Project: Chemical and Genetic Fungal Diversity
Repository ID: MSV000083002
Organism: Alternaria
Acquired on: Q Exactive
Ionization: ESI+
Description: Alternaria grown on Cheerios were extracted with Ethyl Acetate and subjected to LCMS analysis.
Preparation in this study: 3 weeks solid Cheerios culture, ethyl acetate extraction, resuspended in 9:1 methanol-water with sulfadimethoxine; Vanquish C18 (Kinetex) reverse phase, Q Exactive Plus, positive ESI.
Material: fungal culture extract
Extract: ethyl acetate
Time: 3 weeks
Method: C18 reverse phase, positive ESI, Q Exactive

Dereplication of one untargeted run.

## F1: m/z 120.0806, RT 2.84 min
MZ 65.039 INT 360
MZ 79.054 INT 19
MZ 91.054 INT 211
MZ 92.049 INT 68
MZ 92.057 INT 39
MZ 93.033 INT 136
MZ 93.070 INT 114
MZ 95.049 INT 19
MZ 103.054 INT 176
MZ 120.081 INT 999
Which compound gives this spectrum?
Composition C8H10N+; not identified further. (p = 1.00).
Fragment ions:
- 65.039 C5H5+ (loss of C3H5N)
- 79.054 C6H7+ (loss of C2H3N)
- 91.054 C7H7+ (loss of CH3N)
- 92.049 C6H6N+ (loss of C2H4)
- 93.070 C7H9+ (loss of HCN)
- 103.054 C8H7+ (loss of NH3)
- 120.081 C8H10N+ (precursor)

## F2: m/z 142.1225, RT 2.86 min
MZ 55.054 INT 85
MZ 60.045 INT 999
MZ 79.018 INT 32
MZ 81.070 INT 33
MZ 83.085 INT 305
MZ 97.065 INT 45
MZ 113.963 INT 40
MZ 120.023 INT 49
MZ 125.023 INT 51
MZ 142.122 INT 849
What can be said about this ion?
C8H16NO+; most likely C8H15NO as [M+H]+. No structure assigned. (p = 0.93).
Ranked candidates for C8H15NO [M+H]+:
- N-Cyclohexylacetamide, CC(=O)NC1CCCCC1 47%
- other 53%
Fragment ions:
- 55.054 C4H7+ (loss of C4H9NO)
- 60.045 C2H6NO+ (loss of C6H10)
- 83.085 C6H11+ (loss of C2H5NO)
- 97.065 C6H9O+ (loss of C2H7N)
- 142.122 C8H16NO+ (precursor)

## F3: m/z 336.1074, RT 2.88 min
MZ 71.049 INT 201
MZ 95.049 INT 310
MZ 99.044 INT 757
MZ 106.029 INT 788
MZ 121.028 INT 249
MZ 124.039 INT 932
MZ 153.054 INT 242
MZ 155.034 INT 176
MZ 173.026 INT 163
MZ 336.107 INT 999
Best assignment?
Tentative composition C16H18NO7+. (p = 0.74).
Fragment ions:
- 71.049 C4H7O+
- 95.049 C6H7O+
- 99.044 C5H7O2+
- 106.029 C6H4NO+
- 121.028 C7H5O2+
- 124.039 C6H6NO2+
- 153.054 C8H9O3+ (loss of C8H9NO4)
- 155.034 C7H7O4+ (loss of C9H11NO3)
- 336.107 C16H18NO7+ (precursor)

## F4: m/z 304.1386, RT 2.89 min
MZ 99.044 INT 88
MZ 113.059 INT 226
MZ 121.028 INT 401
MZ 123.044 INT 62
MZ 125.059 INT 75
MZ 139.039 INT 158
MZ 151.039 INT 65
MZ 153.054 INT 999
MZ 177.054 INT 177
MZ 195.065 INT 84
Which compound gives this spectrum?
C13H22NO7+; most likely C13H18O7 as [M+NH4]+. No structure assigned. (p = 1.00).
Fragment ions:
- 99.044 C5H7O2+
- 113.059 C6H9O2+ (loss of C7H13NO5)
- 121.028 C7H5O2+ (loss of C6H17NO5)
- 123.044 C7H7O2+ (loss of C6H15NO5)
- 125.059 C7H9O2+ (loss of C6H13NO5)
- 139.039 C7H7O3+ (loss of C6H15NO4)
- 151.039 C8H7O3+ (loss of C5H15NO4)
- 153.054 C8H9O3+ (loss of C5H13NO4)
- 177.054 C10H9O3+ (loss of C3H13NO4)
- 195.065 C10H11O4+ (loss of C3H11NO3)

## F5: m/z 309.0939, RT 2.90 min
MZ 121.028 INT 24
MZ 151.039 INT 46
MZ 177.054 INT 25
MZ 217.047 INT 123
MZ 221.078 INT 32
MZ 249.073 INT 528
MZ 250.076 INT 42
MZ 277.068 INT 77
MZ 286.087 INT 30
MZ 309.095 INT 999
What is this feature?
C13H18NaO7+; most likely C13H18O7 as [M+Na]+. No structure assigned. (p = 0.98).
Fragment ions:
- 121.028 C7H5O2+ (loss of C6H13NaO5)
- 151.039 C8H7O3+ (loss of C5H11NaO4)
- 177.054 C10H9O3+ (loss of C3H9NaO4)
- 217.047 C10H10NaO4+ (loss of C3H8O3)
- 221.078 C10H14NaO4+ (loss of C3H4O3)
- 249.073 C11H14NaO5+ (loss of C2H4O2)
- 277.068 C12H14NaO6+ (loss of CH4O)
- 309.095 C13H18NaO7+ (precursor)

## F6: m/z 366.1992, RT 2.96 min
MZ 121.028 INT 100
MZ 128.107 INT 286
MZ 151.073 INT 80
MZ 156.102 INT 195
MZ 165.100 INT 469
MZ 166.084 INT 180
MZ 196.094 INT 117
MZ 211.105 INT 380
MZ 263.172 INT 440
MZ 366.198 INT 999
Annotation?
C16H29N3NaO5+; most likely C16H29N3O5 as [M+Na]+. No structure assigned. (p = 0.96).
Fragment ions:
- 121.028 C7H5O2+
- 128.107 C7H14NO+
- 151.073 C7H12NaO2+
- 156.102 C8H14NO2+
- 165.100 C7H14N2NaO+
- 166.084 C7H13NNaO2+
- 196.094 C8H15NNaO3+ (loss of C8H14N2O2)
- 211.105 C8H16N2NaO3+ (loss of C8H13NO2)
- 263.172 C13H24N2NaO2+ (loss of C3H5NO3)
- 366.198 C16H29N3NaO5+ (precursor)

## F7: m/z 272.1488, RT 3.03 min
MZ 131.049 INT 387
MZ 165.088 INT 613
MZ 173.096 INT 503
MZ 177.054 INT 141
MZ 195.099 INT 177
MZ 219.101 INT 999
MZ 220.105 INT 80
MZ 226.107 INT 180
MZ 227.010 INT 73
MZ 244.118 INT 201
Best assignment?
Composition C13H22NO5+; not identified further. (p = 0.93).
Fragment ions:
- 131.049 C9H7O+ (loss of C4H15NO4)
- 173.096 C12H13O+ (loss of CH9NO4)
- 177.054 C10H9O3+ (loss of C3H13NO2)
- 219.101 C13H15O3+ (loss of 2 H2O + NH3)
- 226.107 C11H16NO4+ (loss of C2H6O)
- 244.118 C11H18NO5+ (loss of C2H4)

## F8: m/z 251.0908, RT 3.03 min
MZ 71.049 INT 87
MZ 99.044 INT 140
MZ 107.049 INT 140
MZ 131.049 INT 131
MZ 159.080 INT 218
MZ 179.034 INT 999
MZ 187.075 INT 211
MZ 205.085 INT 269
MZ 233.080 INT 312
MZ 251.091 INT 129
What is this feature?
Composition C13H15O5+; not identified further. (p = 1.00).
Fragment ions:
- 71.049 C4H7O+ (loss of C9H8O4)
- 99.044 C5H7O2+ (loss of C8H8O3)
- 107.049 C7H7O+ (loss of C6H8O4)
- 131.049 C9H7O+ (loss of C4H8O4)
- 159.080 C11H11O+ (loss of C2H4O4)
- 179.034 C9H7O4+ (loss of C4H8O)
- 187.075 C12H11O2+ (loss of CH2O2 + H2O)
- 205.085 C12H13O3+ (loss of CH2O2)
- 233.080 C13H13O4+ (loss of H2O)
- 251.091 C13H15O5+ (precursor)
